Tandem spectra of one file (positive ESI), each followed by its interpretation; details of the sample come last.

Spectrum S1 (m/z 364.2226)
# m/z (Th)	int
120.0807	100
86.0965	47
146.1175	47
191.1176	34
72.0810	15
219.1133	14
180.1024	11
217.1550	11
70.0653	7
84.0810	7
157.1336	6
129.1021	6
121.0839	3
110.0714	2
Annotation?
C19H30N3O4+; most likely C19H29N3O4 as [M+H]+. No structure assigned. Estimated probability 0.97. tR 3.5 min.
Chance of each structure for C19H29N3O4 [M+H]+: 0.14 COC(=O)C(CC(C)C)NC(=O)C(Cc1ccccc1)NC(=O)C(C)N (in silico) | 0.86 not listed
Peak assignments: 70.0653 C4H8N+ | 72.0810 C4H10N+ | 84.0810 C5H10N+ | 86.0965 C5H12N+ | 146.1175 C7H16NO2+ | 157.1336 C8H17N2O+ | 180.1024 C10H14NO2+ (C9H16N2O2 lost) | 191.1176 C11H15N2O+ (C8H15NO3 lost) | 217.1550 C10H21N2O3+ (C9H9NO lost) | 219.1133 C12H15N2O2+ (C7H15NO2 lost)

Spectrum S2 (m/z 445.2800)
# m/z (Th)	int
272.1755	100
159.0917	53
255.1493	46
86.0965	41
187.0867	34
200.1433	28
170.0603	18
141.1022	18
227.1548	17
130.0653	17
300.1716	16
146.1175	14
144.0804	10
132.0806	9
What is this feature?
C24H37N4O4+; most likely C24H36N4O4 as [M+H]+. No structure assigned. Estimated probability 0.99. tR 4.1 min.
Peak assignments: 86.0965 C5H12N+ | 130.0653 C9H8N+ | 132.0806 C9H10N+ | 141.1022 C7H13N2O+ | 144.0804 C10H10N+ | 146.1175 C7H16NO2+ | 159.0917 C10H11N2+ | 170.0603 C11H8NO+ | 187.0867 C11H11N2O+ | 200.1433 C14H18N+ | 227.1548 C15H19N2+ | 255.1493 C16H19N2O+ (C8H18N2O3 lost) | 272.1755 C16H22N3O+ (C8H15NO3 lost) | 300.1716 C17H22N3O2+ (C7H15NO2 lost)

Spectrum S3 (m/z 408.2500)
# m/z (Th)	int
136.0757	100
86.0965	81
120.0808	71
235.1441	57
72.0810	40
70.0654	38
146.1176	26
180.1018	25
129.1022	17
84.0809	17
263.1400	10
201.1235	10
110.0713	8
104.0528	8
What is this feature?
C21H34N3O5+; most likely C21H33N3O5 as [M+H]+. No structure assigned. Likely class: Polypeptides. Estimated probability 0.94. tR 3.3 min.
Chance of each structure for C21H33N3O5 [M+H]+: 0.06 COC(=O)C(CC(C)C)NC(=O)C(NC(=O)C(N)Cc1ccc(O)cc1)C(C)C (in silico) | 0.04 CCC(C)C(NC(=O)C(NC(=O)C(N)Cc1ccc(O)cc1)C(C)C)C(=O)OC (in silico) | 0.90 not listed
Peak assignments: 70.0654 C4H8N+ | 72.0810 C4H10N+ | 84.0809 C5H10N+ | 86.0965 C5H12N+ | 110.0713 C5H8N3+ | 136.0757 C8H10NO+ | 146.1176 C7H16NO2+ | 180.1018 C10H14NO2+ | 201.1235 C9H17N2O3+ | 235.1441 C13H19N2O2+ (C8H15NO3 lost) | 263.1400 C14H19N2O3+ (C7H15NO2 lost)

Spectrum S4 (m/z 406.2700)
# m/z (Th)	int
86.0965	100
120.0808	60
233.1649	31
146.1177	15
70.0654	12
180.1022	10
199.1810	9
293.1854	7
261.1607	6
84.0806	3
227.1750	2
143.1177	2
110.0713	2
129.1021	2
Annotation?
C22H36N3O4+; most likely C22H35N3O4 as [M+H]+. No structure assigned. Estimated probability 0.96. tR 3.9 min.
Peak assignments: 70.0654 C4H8N+ | 86.0965 C5H12N+ | 146.1177 C7H16NO2+ | 180.1022 C10H14NO2+ | 199.1810 C11H23N2O+ | 233.1649 C14H21N2O+ (C8H15NO3 lost) | 261.1607 C15H21N2O2+ (C7H15NO2 lost) | 293.1854 C16H25N2O3+ (C6H11NO lost)

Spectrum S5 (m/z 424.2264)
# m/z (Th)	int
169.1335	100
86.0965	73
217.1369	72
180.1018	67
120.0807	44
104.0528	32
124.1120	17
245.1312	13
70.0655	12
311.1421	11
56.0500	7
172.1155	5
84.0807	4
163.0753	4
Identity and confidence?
C21H34N3O4S+; most likely C21H33N3O4S as [M+H]+. No structure assigned. Estimated probability 0.95. tR 3.7 min.
Peak assignments: 56.0500 C3H6N+ | 70.0655 C4H8N+ | 84.0807 C5H10N+ | 86.0965 C5H12N+ | 104.0528 C4H10NS+ | 124.1120 C8H14N+ | 163.0753 C10H11O2+ | 169.1335 C9H17N2O+ | 172.1155 C9H18NS+ | 180.1018 C10H14NO2+ | 217.1369 C10H21N2OS+ | 245.1312 C11H21N2O2S+ (C10H13NO2 lost) | 311.1421 C15H23N2O3S+ (C6H11NO lost)

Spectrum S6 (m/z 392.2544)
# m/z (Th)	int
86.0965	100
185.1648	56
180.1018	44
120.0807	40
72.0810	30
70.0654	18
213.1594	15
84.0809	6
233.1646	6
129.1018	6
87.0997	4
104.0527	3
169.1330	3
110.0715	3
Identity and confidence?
C21H34N3O4+; most likely C21H33N3O4 as [M+H]+. No structure assigned. Likely class: Polypeptides. Estimated probability 0.97. tR 3.5 min.
Peak assignments: 70.0654 C4H8N+ | 72.0810 C4H10N+ | 84.0809 C5H10N+ | 86.0965 C5H12N+ | 180.1018 C10H14NO2+ | 185.1648 C10H21N2O+ | 213.1594 C11H21N2O2+ (C10H13NO2 lost) | 233.1646 C14H21N2O+ (C7H13NO3 lost)

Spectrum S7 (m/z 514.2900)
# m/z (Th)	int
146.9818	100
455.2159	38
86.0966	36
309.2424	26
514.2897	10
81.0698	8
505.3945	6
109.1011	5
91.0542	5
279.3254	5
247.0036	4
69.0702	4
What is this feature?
[M+Na]+ of LPC 16:2, C24H46NO7P. Estimated probability 0.92. tR 5.3 min.
Peak assignments: 81.0698 C6H9+ | 86.0966 C5H12N+ | 91.0542 C7H7+ | 109.1011 C8H13+ | 146.9818 C2H5NaO4P+ | 309.2424 C19H33O3+ | 455.2159 C21H37NaO7P+ (C3H9N lost) | 514.2897 C24H46NNaO7P+ (precursor)

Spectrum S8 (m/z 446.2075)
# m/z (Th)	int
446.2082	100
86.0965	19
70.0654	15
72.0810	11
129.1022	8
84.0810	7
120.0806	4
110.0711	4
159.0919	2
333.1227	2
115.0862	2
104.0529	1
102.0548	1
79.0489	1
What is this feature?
C21H33N3NaO4S+; most likely C21H33N3O4S as [M+Na]+. No structure assigned. Another ion of the same compound would help confirm this. Estimated probability 0.91. tR 3.7 min.
Peak assignments: 70.0654 C4H8N+ | 72.0810 C4H10N+ | 84.0810 C5H10N+ | 86.0965 C5H12N+ | 102.0548 C4H8NO2+ | 104.0529 C4H10NS+ | 110.0711 C5H8N3+ | 115.0862 C5H11N2O+ | 159.0919 C10H11N2+ | 446.2082 C21H33N3NaO4S+ (precursor)

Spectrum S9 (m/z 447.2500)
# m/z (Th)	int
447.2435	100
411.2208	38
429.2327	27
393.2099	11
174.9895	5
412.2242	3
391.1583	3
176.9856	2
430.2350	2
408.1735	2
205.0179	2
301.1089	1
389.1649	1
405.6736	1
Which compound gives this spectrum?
Unknown. tR 4.9 min.

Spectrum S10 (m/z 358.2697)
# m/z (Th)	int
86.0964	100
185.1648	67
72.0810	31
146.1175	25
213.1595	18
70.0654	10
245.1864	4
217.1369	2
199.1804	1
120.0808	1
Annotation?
C18H36N3O4+; most likely C18H35N3O4 as [M+H]+. No structure assigned. Estimated probability 0.99. tR 3.6 min.
Peak assignments: 70.0654 C4H8N+ | 72.0810 C4H10N+ | 86.0964 C5H12N+ | 146.1175 C7H16NO2+ | 185.1648 C10H21N2O+ (C8H15NO3 lost) | 213.1595 C11H21N2O2+ (C7H15NO2 lost)

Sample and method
Organism: Mus musculus
MS platform: Q Exactive
Preparation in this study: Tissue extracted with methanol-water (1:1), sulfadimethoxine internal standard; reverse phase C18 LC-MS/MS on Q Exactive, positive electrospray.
Sample: material: stomach; method: reverse phase C18, positive ESI, Q Exactive; extract: methanol-water (1:1)
Data set: ABX 3D Mouse Plates 1-16
